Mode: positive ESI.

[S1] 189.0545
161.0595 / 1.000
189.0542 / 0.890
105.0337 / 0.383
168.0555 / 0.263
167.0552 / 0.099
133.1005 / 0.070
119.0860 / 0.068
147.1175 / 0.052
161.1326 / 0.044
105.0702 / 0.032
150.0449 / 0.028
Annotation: Fragments: 161.0595 C10H9O2+, 105.0337 C7H5O+. Ion formula C11H9O3+; adduct and structure open. Confidence 0.99. Eluted at 3.4 min.
Candidates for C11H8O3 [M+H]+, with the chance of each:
- Phthiocol, CC1=C(O)c2ccccc2C(=O)C1=O (0.22)
- 2-Methoxy-1,4-naphthoquinone, COC1=CC(=O)c2ccccc2C1=O (0.09)
- other (0.69)

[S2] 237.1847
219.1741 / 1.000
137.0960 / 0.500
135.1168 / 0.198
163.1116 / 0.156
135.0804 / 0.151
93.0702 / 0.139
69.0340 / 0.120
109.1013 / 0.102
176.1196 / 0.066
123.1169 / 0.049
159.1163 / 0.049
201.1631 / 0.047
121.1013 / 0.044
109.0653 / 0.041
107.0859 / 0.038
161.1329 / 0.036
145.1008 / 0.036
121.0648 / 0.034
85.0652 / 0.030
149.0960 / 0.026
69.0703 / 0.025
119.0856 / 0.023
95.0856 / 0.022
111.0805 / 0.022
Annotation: Peaks explained: 219.1741 C15H23O+, 163.1116 C11H15O+, 137.0960 C9H13O+, 135.1168 C10H15+, 135.0804 C9H11O+, 93.0702 C7H9+. Ion formula C15H25O2+; adduct and structure open. Confidence 1.00. Eluted at 3.4 min.

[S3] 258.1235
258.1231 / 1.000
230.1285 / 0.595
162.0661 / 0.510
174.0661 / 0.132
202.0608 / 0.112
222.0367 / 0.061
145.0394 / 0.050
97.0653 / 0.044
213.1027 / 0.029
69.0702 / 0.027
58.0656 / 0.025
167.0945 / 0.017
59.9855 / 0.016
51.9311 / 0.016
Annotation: Assigned ions: 230.1285 C13H16N3O+, 202.0608 C10H8N3O2+, 174.0661 C9H8N3O+, 162.0661 C8H8N3O+, 145.0394 C8H5N2O+, 97.0653 C6H9O+. Likely formula C14H15N3O2 ([M+H]+, ion C14H16N3O2+). Confidence 0.73. Eluted at 3.6 min.

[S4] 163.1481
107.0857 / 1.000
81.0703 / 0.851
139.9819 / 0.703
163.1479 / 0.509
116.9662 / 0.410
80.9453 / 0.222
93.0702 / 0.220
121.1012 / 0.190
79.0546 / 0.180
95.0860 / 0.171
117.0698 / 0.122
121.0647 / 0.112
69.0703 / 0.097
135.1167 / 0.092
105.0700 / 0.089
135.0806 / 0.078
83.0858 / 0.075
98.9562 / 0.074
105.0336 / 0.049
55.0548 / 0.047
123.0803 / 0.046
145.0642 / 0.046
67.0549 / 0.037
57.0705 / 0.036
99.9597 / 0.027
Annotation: Peaks explained: 107.0857 C8H11+, 81.0703 C6H9+. Ion formula C12H19+; adduct and structure open. Confidence 0.98. Eluted at 3.5 min.

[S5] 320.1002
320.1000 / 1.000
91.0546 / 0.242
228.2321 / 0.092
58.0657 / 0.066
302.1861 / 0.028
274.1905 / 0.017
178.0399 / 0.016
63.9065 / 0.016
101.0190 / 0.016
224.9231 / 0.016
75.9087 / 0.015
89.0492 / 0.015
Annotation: Likely formula C16H15N3O3 ([M+Na]+, ion C16H15N3NaO3+). Another ion of the same compound would help confirm this. Confidence 0.93. Eluted at 3.4 min.

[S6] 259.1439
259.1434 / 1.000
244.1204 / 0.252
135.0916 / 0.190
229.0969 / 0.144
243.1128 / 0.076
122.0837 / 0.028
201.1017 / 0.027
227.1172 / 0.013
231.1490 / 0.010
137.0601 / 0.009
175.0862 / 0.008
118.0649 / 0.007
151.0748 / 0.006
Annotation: Fragments: 243.1128 C14H15N2O2+, 229.0969 C13H13N2O2+, 201.1017 C12H13N2O+, 135.0916 C8H11N2+. Likely formula C15H18N2O2 ([M+H]+, ion C15H19N2O2+). Confidence 0.97. Eluted at 3.4 min.

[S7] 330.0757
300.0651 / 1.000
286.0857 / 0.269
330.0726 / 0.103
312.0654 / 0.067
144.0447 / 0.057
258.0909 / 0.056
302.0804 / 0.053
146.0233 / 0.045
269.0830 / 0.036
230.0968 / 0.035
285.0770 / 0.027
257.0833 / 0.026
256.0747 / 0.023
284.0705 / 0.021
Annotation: Fragment formulas: 302.0804 C19H12NO3+, 300.0651 C19H10NO3+, 286.0857 C19H12NO2+, 258.0909 C18H12NO+, 144.0447 C9H6NO+. Ion formula probably C20H12NO4+. Confidence 0.73. Eluted at 3.6 min.

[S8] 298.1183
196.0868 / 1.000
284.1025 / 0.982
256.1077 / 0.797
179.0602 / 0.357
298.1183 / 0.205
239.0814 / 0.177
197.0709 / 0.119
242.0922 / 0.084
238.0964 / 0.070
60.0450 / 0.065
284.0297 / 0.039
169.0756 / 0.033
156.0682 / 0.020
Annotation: Peaks explained: 284.1025 C15H14N3O3+, 256.1077 C14H14N3O2+, 239.0814 C14H11N2O2+, 197.0709 C12H9N2O+, 196.0868 C12H10N3+, 179.0602 C12H7N2+. Likely formula C16H15N3O3 ([M+H]+, ion C16H16N3O3+). Class: Harmala alkaloids. Confidence 1.00. Eluted at 3.4 min.
Candidates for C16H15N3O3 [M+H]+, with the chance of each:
- COC(=O)c1cc2c([nH]c3ccccc32)c(CNC(C)=O)n1 (in silico) (0.16)
- COC(=O)c1cc2c([nH]c3ccc(NC(C)=O)cc32)c(C)n1 (0.10)
- COC(=O)c1cc(C#CCNC(C)=O)c2cccc(N)c2n1 (0.04)
- other (0.70)

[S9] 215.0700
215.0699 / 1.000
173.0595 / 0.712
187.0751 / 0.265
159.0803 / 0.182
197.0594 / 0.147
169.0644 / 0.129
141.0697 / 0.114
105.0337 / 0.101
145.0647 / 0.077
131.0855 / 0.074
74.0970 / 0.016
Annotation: Fragments: 197.0594 C13H9O2+, 187.0751 C12H11O2+, 173.0595 C11H9O2+, 169.0644 C12H9O+, 159.0803 C11H11O+, 141.0697 C11H9+. Ion formula C13H11O3+; adduct and structure open. Confidence 1.00. Eluted at 3.6 min.

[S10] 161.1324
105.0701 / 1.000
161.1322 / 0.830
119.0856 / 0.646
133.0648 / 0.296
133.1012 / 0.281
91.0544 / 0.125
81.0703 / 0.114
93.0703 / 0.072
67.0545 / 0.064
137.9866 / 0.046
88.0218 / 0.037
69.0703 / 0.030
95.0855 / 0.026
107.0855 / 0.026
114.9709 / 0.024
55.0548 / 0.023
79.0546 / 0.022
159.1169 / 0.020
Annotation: Fragment formulas: 119.0856 C9H11+, 105.0701 C8H9+. Ion formula C12H17+; adduct and structure open. Confidence 1.00. Eluted at 3.4 min.

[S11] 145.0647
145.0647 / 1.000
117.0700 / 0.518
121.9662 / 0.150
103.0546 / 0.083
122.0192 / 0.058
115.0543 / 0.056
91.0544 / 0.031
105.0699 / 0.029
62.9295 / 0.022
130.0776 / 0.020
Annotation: Fragment formulas: 117.0700 C9H9+, 115.0543 C9H7+, 103.0546 C8H7+. Ion formula C10H9O+; adduct and structure open. Confidence 1.00. Eluted at 3.4 min.

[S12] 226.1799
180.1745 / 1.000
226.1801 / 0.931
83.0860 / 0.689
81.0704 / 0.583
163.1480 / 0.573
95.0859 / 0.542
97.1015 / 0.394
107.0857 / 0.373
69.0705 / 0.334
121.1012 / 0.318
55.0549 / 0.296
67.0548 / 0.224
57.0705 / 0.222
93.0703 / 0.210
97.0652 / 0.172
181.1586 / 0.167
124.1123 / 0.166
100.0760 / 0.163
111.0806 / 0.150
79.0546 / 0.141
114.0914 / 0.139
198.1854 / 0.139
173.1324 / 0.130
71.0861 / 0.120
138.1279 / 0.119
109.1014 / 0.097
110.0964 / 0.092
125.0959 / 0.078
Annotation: Assigned ions: 180.1745 C12H22N+, 163.1480 C12H19+, 97.1015 C7H13+, 95.0859 C7H11+, 83.0860 C6H11+, 81.0704 C6H9+. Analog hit: FA 13:1;O2 | [M+H-H2O]+ | delta -0.9840 | +HN -O. 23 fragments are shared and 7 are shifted. Ion formula C13H24NO2+. Probably O replaced by NH (such as acid to amide); the site is not known. The scaffold is a hypothesis. Eluted at 3.7 min.

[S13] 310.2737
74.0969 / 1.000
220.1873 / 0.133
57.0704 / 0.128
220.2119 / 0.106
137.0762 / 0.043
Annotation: Assigned ions: 74.0969 C4H12N+, 57.0704 C4H9+. Ion formula C19H36NO2+; adduct and structure open. Confidence 0.99. Eluted at 3.4 min.

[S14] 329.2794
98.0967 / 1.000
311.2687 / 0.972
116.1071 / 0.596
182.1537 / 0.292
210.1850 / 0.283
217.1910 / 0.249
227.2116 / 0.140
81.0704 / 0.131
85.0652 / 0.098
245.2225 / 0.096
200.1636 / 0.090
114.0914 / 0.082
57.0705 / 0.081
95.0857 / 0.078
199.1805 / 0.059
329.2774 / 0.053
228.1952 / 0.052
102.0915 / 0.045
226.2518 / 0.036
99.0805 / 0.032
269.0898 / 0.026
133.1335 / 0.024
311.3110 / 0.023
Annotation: Main product ions: 311.2687 C18H35N2O2+, 217.1910 C11H25N2O2+, 210.1850 C13H24NO+, 182.1537 C11H20NO+, 116.1071 C6H14NO+, 98.0967 C6H12N+. Likely formula C18H36N2O3 ([M+H]+, ion C18H37N2O3+). Confidence 0.74. Eluted at 3.5 min.

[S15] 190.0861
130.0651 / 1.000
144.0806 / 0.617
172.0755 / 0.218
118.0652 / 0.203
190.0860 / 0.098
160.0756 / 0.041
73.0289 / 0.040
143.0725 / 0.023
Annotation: Main product ions: 172.0755 C11H10NO+, 160.0756 C10H10NO+, 144.0806 C10H10N+, 130.0651 C9H8N+, 118.0652 C8H8N+. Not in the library, but it fragments like Indolelactic acid (O=C(O)C(O)Cc1c[nH]c2ccccc12) offset by -15.9949 = -O. 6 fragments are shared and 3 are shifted. So [M+H]+ of C11H11NO2. The scaffold is a hypothesis. Eluted at 3.5 min.

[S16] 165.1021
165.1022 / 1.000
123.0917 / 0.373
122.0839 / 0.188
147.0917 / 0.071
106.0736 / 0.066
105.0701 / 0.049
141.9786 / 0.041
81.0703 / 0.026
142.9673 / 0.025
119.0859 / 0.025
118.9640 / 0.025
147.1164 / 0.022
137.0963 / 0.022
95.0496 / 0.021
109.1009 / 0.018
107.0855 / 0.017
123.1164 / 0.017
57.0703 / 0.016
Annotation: Fragments: 147.0917 C9H11N2+, 123.0917 C7H11N2+, 109.1009 C8H13+, 105.0701 C8H9+, 95.0496 C6H7O+, 81.0703 C6H9+. Likely formula C9H12N2O ([M+H]+, ion C9H13N2O+). Class: Diazines. Confidence 0.91. Eluted at 3.6 min.

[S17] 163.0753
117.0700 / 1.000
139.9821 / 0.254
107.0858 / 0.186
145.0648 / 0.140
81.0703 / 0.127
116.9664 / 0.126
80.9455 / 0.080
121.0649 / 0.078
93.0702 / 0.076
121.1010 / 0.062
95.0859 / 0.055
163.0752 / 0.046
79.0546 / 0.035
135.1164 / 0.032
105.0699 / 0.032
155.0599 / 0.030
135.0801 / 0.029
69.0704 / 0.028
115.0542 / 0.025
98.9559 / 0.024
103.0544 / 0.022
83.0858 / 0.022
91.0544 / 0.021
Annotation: Fragment formulas: 145.0648 C10H9O+, 117.0700 C9H9+, 107.0858 C8H11+, 81.0703 C6H9+. Ion formula C10H11O2+; adduct and structure open. Confidence 1.00. Eluted at 3.4 min.

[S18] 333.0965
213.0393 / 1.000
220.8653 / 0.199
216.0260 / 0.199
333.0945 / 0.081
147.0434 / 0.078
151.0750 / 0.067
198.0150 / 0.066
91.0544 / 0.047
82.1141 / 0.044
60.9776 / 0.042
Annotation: Likely formula C17H16O7 ([M+H]+, ion C17H17O7+). Confidence 0.96. Eluted at 3.4 min.
Candidates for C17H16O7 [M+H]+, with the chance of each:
- 2,5,7-trihydroxy-6,8-dimethoxy-2-phenyl-3H-chromen-4-one, COc1c(O)c(OC)c2c(c1O)C(=O)CC(O)(c1ccccc1)O2 (0.06)
- COc1c(O)c(OC)c2c(c1O)C(=O)CC(c1ccc(O)cc1)O2 (0.06)
- 2,5,6-trihydroxy-7,8-dimethoxy-2-phenyl-3H-chromen-4-one, COc1c(O)c(O)c2c(c1OC)OC(O)(c1ccccc1)CC2=O (0.03)
- other (0.85)

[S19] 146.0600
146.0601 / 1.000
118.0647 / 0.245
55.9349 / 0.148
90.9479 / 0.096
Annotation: Ion formula C9H8NO+; adduct and structure open. Confidence 0.98. Eluted at 3.6 min.

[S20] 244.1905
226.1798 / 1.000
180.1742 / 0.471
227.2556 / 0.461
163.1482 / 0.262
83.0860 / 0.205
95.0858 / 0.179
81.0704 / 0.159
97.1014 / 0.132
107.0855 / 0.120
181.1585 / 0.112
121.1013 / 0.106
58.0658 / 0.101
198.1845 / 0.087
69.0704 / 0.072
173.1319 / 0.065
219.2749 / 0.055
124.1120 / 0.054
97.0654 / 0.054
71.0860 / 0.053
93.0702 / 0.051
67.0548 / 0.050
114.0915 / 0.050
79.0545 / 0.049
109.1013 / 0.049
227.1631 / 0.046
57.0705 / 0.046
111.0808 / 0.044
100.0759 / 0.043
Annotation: Fragment formulas: 226.1798 C13H24NO2+, 180.1742 C12H22N+, 163.1482 C12H19+, 83.0860 C6H11+. Likely formula C13H25NO3 ([M+H]+, ion C13H26NO3+). Class: Fatty Acyls. Confidence 0.96. Eluted at 3.7 min.
Candidates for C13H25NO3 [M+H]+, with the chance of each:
- 13-amino-13-oxotridecanoic acid, NC(=O)CCCCCCCCCCCC(=O)O (in silico) (0.21)
- other (0.79)

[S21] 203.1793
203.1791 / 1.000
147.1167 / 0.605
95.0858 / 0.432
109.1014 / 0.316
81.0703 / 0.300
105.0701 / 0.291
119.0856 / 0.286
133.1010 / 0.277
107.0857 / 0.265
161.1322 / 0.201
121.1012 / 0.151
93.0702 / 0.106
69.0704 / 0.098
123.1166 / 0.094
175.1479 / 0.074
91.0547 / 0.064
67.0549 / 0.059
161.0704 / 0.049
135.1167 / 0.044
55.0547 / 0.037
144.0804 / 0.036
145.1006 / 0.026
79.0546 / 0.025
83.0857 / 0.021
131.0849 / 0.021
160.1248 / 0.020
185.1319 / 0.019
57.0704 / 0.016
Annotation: Fragments: 147.1167 C11H15+, 95.0858 C7H11+. Ion formula C15H23+; adduct and structure open. Confidence 1.00. Eluted at 3.4 min.

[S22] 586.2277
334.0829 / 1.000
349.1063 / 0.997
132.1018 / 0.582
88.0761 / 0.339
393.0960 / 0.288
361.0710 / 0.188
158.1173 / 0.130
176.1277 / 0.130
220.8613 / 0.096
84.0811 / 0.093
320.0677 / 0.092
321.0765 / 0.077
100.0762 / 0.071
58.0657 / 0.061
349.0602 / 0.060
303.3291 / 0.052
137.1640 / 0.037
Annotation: Main product ions: 393.0960 C22H17O7+, 349.1063 C21H17O5+, 132.1018 C6H14NO2+, 88.0761 C4H10NO+. Formula C30H35NO11, ion [M+H]+. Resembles Pyrromycin (CCC1(O)CC(OC2CC(N(C)C)C(O)C(C)O2)c2c(cc3c(c2O)C(=O)c2c(O)ccc(O)c2C3=O)C1C(=O)OC) but not peak for peak; possibly an isomer. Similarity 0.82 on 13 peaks. Eluted at 3.5 min.

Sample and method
Organism: Streptomyces sp.
Mass spectrometer: Q Exactive HF
Data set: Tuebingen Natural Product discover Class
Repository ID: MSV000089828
